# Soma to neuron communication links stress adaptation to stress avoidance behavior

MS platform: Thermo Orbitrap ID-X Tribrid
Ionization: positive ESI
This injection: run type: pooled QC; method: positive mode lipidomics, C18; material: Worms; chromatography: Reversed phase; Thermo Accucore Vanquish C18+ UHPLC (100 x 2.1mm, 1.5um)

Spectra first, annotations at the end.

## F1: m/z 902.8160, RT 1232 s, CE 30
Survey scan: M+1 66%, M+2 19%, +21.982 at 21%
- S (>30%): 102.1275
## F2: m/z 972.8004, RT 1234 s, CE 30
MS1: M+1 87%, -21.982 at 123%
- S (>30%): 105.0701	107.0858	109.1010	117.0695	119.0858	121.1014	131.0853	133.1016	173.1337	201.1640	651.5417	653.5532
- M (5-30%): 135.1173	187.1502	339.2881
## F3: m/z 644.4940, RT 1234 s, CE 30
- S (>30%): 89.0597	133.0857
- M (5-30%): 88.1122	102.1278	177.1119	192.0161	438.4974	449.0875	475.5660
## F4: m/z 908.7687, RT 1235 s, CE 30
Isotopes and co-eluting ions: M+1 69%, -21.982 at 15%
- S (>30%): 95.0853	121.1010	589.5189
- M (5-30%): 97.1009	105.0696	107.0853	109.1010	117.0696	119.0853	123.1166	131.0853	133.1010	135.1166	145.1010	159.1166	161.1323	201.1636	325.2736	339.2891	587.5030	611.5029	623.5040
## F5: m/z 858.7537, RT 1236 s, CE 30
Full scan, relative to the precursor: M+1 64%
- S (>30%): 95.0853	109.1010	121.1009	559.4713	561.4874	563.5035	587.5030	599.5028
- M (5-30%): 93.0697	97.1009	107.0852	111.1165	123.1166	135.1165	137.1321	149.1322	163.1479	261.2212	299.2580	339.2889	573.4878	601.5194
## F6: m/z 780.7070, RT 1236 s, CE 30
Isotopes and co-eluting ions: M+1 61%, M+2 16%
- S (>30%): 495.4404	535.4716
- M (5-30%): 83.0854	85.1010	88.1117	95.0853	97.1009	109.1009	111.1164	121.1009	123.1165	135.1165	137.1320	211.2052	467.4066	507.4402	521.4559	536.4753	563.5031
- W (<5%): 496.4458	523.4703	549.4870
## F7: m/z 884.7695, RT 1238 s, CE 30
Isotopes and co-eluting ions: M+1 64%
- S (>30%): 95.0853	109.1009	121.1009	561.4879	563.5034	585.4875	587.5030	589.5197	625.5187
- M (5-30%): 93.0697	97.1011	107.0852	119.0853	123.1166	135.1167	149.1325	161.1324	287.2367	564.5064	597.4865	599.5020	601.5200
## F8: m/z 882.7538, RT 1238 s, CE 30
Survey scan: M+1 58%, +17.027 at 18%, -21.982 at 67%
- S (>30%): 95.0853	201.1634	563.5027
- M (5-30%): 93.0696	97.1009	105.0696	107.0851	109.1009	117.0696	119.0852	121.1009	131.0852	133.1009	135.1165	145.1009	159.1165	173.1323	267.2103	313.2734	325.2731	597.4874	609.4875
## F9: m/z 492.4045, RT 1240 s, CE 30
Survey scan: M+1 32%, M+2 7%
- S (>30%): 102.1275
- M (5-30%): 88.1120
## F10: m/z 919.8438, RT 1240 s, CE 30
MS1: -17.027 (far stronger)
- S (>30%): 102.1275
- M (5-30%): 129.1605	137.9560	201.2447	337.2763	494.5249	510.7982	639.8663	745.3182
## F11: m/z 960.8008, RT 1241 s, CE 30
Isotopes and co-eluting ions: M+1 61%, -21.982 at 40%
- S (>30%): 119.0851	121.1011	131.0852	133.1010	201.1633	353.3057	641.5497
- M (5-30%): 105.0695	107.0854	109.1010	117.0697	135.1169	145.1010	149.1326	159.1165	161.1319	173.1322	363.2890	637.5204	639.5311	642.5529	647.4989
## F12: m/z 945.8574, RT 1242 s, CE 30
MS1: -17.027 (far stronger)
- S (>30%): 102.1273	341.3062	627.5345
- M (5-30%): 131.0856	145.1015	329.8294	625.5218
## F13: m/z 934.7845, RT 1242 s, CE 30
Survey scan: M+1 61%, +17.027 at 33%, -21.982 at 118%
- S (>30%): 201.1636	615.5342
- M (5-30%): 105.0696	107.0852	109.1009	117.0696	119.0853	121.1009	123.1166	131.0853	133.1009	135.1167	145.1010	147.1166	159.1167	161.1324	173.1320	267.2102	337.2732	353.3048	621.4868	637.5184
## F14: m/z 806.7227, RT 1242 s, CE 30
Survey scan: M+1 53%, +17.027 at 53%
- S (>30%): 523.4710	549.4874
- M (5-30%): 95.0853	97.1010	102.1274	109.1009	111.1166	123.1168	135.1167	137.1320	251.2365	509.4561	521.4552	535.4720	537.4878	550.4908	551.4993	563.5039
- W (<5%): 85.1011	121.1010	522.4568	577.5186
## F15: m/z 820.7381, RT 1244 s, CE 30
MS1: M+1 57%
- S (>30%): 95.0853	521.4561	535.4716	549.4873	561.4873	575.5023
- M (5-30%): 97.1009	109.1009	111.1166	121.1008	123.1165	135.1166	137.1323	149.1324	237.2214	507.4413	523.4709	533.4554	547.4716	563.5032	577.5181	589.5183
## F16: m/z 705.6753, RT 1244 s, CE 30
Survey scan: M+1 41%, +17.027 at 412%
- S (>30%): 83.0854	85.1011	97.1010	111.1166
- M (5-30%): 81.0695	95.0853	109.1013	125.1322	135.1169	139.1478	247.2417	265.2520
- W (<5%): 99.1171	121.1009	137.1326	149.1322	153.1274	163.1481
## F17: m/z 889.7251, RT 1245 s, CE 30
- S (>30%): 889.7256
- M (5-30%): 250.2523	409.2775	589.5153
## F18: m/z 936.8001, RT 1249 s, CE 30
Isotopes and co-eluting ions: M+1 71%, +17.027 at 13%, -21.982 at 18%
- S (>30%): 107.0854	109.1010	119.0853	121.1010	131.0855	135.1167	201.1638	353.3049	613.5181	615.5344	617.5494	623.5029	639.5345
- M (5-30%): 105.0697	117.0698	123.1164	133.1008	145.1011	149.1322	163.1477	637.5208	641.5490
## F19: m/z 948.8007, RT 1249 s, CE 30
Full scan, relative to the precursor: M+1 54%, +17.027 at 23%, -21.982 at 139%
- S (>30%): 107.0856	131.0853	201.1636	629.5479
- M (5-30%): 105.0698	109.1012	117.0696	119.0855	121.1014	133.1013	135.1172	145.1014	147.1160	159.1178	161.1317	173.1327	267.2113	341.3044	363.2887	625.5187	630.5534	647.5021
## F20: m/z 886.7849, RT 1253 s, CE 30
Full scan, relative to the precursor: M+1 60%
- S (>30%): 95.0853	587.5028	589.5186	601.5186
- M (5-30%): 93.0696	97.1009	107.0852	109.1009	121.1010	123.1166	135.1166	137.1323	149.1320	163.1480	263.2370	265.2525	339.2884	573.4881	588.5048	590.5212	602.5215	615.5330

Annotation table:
F1 (902.8160): Ion formula C57H108NO6+; adduct and structure open. Likely class: Glycerolipids.
F2 (972.8004): Ion formula C63H106NO6+; adduct and structure open. Likely class: Glycerolipids.
Peak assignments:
- 105.0701 C8H9+
- 107.0858 C8H11+
- 109.1010 C8H13+
- 117.0695 C9H9+
- 119.0858 C9H11+
- 121.1014 C9H13+
- 131.0853 C10H11+
- 133.1016 C10H13+
- 135.1173 C10H15+
- 201.1640 C15H21+
- 339.2881 C21H39O3+
- 651.5417 C39H73NO6+•
- 653.5532 C46H71NO+•
F3 (644.4940): Ion formula C32H70NO11+; adduct and structure open.
Peak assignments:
- 89.0597 C4H9O2+
- 133.0857 C6H13O3+
- 177.1119 C8H17O4+
F4 (908.7687): triacylglycerol; TG 55:7; C58H98O6; [M+NH4]+. Sum composition; the individual chains are not resolved.
Peak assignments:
- 95.0853 C7H11+
- 97.1009 C7H13+
- 105.0696 C8H9+
- 107.0853 C8H11+
- 109.1010 C8H13+
- 117.0696 C9H9+
- 119.0853 C9H11+
- 121.1010 C9H13+
- 123.1166 C9H15+
- 131.0853 C10H11+
- 133.1010 C10H13+
- 135.1166 C10H15+
- 145.1010 C11H13+
- 159.1166 C12H15+
- 161.1323 C12H17+
- 201.1636 C15H21+
- 325.2736 C20H37O3+
- 339.2891 C21H39O3+
- 587.5030 C38H67O4+
- 589.5189 C38H69O4+
- 611.5029 C40H67O4+
- 623.5040 C41H67O4+
F5 (858.7537): Level 3: TG 51:4 | C54H96O6 | [M+NH4]+.
Peak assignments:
- 93.0697 C7H9+
- 95.0853 C7H11+
- 97.1009 C7H13+
- 107.0852 C8H11+
- 109.1010 C8H13+
- 111.1165 C8H15+
- 121.1009 C9H13+
- 123.1166 C9H15+
- 135.1165 C10H15+
- 137.1321 C10H17+
- 149.1322 C11H17+
- 163.1479 C12H19+
- 261.2212 C18H29O+
- 299.2580 C18H35O3+
- 339.2889 C21H39O3+
- 559.4713 C36H63O4+
- 561.4874 C36H65O4+
- 563.5035 C36H67O4+
- 573.4878 C37H65O4+
- 587.5030 C38H67O4+
- 599.5028 C39H67O4+
- 601.5194 C39H69O4+
F6 (780.7070): [M+NH4]+ of TG 45:1, C48H90O6 (rule-based lipid annotation). Sum composition; the individual chains are not resolved.
Peak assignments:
- 83.0854 C6H11+
- 85.1010 C6H13+
- 88.1117 C5H14N+
- 95.0853 C7H11+
- 97.1009 C7H13+
- 109.1009 C8H13+
- 111.1164 C8H15+
- 121.1009 C9H13+
- 123.1165 C9H15+
- 135.1165 C10H15+
- 137.1320 C10H17+
- 211.2052 C14H27O+
- 495.4404 C31H59O4+
- 507.4402 C32H59O4+
- 521.4559 C33H61O4+
- 535.4716 C34H63O4+
- 549.4870 C35H65O4+
- 563.5031 C36H67O4+
F7 (884.7695): Level 3: TG 53:5 | C56H98O6 | [M+NH4]+. Sum composition; the individual chains are not resolved.
Peak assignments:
- 93.0697 C7H9+
- 95.0853 C7H11+
- 97.1011 C7H13+
- 107.0852 C8H11+
- 109.1009 C8H13+
- 119.0853 C9H11+
- 121.1009 C9H13+
- 123.1166 C9H15+
- 135.1167 C10H15+
- 149.1325 C11H17+
- 161.1324 C12H17+
- 287.2367 C20H31O+
- 561.4879 C36H65O4+
- 563.5034 C36H67O4+
- 585.4875 C38H65O4+
- 587.5030 C38H67O4+
- 597.4865 C39H65O4+
- 599.5020 C39H67O4+
- 625.5187 C41H69O4+
F8 (882.7538): Level 3: TG 53:6 | C56H96O6 | [M+NH4]+. Sum composition; the individual chains are not resolved.
Peak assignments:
- 93.0696 C7H9+
- 95.0853 C7H11+
- 97.1009 C7H13+
- 105.0696 C8H9+
- 107.0851 C8H11+
- 109.1009 C8H13+
- 117.0696 C9H9+
- 119.0852 C9H11+
- 121.1009 C9H13+
- 131.0852 C10H11+
- 133.1009 C10H13+
- 135.1165 C10H15+
- 145.1009 C11H13+
- 159.1165 C12H15+
- 173.1323 C13H17+
- 201.1634 C15H21+
- 267.2103 C20H27+
- 313.2734 C19H37O3+
- 325.2731 C20H37O3+
- 563.5027 C36H67O4+
- 597.4874 C39H65O4+
- 609.4875 C40H65O4+
F9 (492.4045): Tentative composition C30H54NO4+.
Peak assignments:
- 88.1120 C5H14N+
- 102.1275 C6H16N+
F10 (919.8438): Ion formula C57H111N2O6+; adduct and structure open. This ion alone may not settle the call. Confidence 0.93.
Peak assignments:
- 102.1275 C6H16N+
- 337.2763 C24H35N+•
F11 (960.8008): triacylglycerol; TG 59:9; C62H102O6; [M+NH4]+. Only the total of carbons and double bonds is known.
Peak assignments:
- 105.0695 C8H9+
- 107.0854 C8H11+
- 109.1010 C8H13+
- 117.0697 C9H9+
- 119.0851 C9H11+
- 121.1011 C9H13+
- 131.0852 C10H11+
- 133.1010 C10H13+
- 135.1169 C10H15+
- 145.1010 C11H13+
- 149.1326 C11H17+
- 159.1165 C12H15+
- 161.1319 C12H17+
- 173.1322 C13H17+
- 201.1633 C15H21+
- 363.2890 C23H39O3+
- 641.5497 C42H73O4+
F12 (945.8574): Ion formula C59H113N2O6+; adduct and structure open. This ion alone may not settle the call. Confidence 0.94.
Peak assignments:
- 102.1273 C6H16N+
- 131.0856 C10H11+
- 145.1015 C11H13+
- 341.3062 C24H39N+•
F13 (934.7845): Likely formula C60H100O6 ([M+NH4]+, ion C60H104NO6+).
Peak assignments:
- 105.0696 C8H9+
- 107.0852 C8H11+
- 109.1009 C8H13+
- 117.0696 C9H9+
- 119.0853 C9H11+
- 121.1009 C9H13+
- 123.1166 C9H15+
- 131.0853 C10H11+
- 133.1009 C10H13+
- 135.1167 C10H15+
- 145.1010 C11H13+
- 147.1166 C11H15+
- 159.1167 C12H15+
- 161.1324 C12H17+
- 173.1320 C13H17+
- 201.1636 C15H21+
- 267.2102 C20H27+
- 337.2732 C21H37O3+
- 353.3048 C22H41O3+
- 615.5342 C40H71O4+
- 621.4868 C41H65O4+
- 637.5184 C42H69O4+
F14 (806.7227): Ion formula C50H96NO6+; adduct and structure open.
Peak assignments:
- 85.1011 C6H13+
- 95.0853 C7H11+
- 97.1010 C7H13+
- 109.1009 C8H13+
- 111.1166 C8H15+
- 121.1010 C9H13+
- 123.1168 C9H15+
- 135.1167 C10H15+
- 137.1320 C10H17+
- 251.2365 C17H31O+
- 509.4561 C32H61O4+
- 521.4552 C33H61O4+
- 523.4710 C33H63O4+
- 535.4720 C34H63O4+
- 537.4878 C34H65O4+
- 549.4874 C35H65O4+
- 563.5039 C36H67O4+
- 577.5186 C37H69O4+
F15 (820.7381): Level 3: TG 48:2 | C51H94O6 | [M+NH4]+. Only the total of carbons and double bonds is known.
Peak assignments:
- 95.0853 C7H11+
- 97.1009 C7H13+
- 109.1009 C8H13+
- 111.1166 C8H15+
- 121.1008 C9H13+
- 123.1165 C9H15+
- 135.1166 C10H15+
- 137.1323 C10H17+
- 149.1324 C11H17+
- 237.2214 C16H29O+
- 521.4561 C33H61O4+
- 523.4709 C33H63O4+
- 533.4554 C34H61O4+
- 535.4716 C34H63O4+
- 547.4716 C35H63O4+
- 549.4873 C35H65O4+
- 561.4873 C36H65O4+
- 563.5032 C36H67O4+
- 575.5023 C37H67O4+
- 577.5181 C37H69O4+
- 589.5183 C38H69O4+
F16 (705.6753): Tentative composition C46H89O4+. Confidence 0.59.
Peak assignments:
- 81.0695 C6H9+
- 83.0854 C6H11+
- 85.1011 C6H13+
- 95.0853 C7H11+
- 97.1010 C7H13+
- 99.1171 C7H15+
- 109.1013 C8H13+
- 111.1166 C8H15+
- 125.1322 C9H17+
- 135.1169 C10H15+
- 139.1478 C10H19+
- 149.1322 C11H17+
- 163.1481 C12H19+
- 247.2417 C18H31+
- 265.2520 C18H33O+
F17 (889.7251): Tentative composition C56H98NaO6+.
Peak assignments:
- 589.5153 C36H70NaO4+
- 889.7256 C56H98NaO6+ (precursor)
F18 (936.8001): Lipid: TG 57:7 (C60H102O6, [M+NH4]+).
Peak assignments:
- 105.0697 C8H9+
- 107.0854 C8H11+
- 109.1010 C8H13+
- 117.0698 C9H9+
- 119.0853 C9H11+
- 121.1010 C9H13+
- 123.1164 C9H15+
- 131.0855 C10H11+
- 133.1008 C10H13+
- 135.1167 C10H15+
- 145.1011 C11H13+
- 149.1322 C11H17+
- 163.1477 C12H19+
- 201.1638 C15H21+
- 353.3049 C22H41O3+
- 613.5181 C40H69O4+
- 615.5344 C40H71O4+
- 617.5494 C40H73O4+
- 623.5029 C41H67O4+
- 639.5345 C42H71O4+
- 641.5490 C42H73O4+
F19 (948.8007): Tentative composition C61H106NO6+.
Peak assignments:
- 105.0698 C8H9+
- 107.0856 C8H11+
- 109.1012 C8H13+
- 117.0696 C9H9+
- 119.0855 C9H11+
- 121.1014 C9H13+
- 131.0853 C10H11+
- 133.1013 C10H13+
- 135.1172 C10H15+
- 145.1014 C11H13+
- 147.1160 C11H15+
- 161.1317 C12H17+
- 173.1327 C13H17+
- 201.1636 C15H21+
- 341.3044 C21H41O3+
- 363.2887 C23H39O3+
- 625.5187 C41H69O4+
- 629.5479 C41H73O4+
- 647.5021 C43H67O4+
F20 (886.7849): Level 3: TG 53:4 | C56H100O6 | [M+NH4]+. Only the total of carbons and double bonds is known.
Peak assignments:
- 93.0696 C7H9+
- 95.0853 C7H11+
- 97.1009 C7H13+
- 107.0852 C8H11+
- 109.1009 C8H13+
- 121.1010 C9H13+
- 123.1166 C9H15+
- 135.1166 C10H15+
- 137.1323 C10H17+
- 149.1320 C11H17+
- 163.1480 C12H19+
- 263.2370 C18H31O+
- 265.2525 C18H33O+
- 339.2884 C21H39O3+
- 573.4881 C37H65O4+
- 587.5028 C38H67O4+
- 589.5186 C38H69O4+
- 601.5186 C39H69O4+
- 615.5330 C40H71O4+
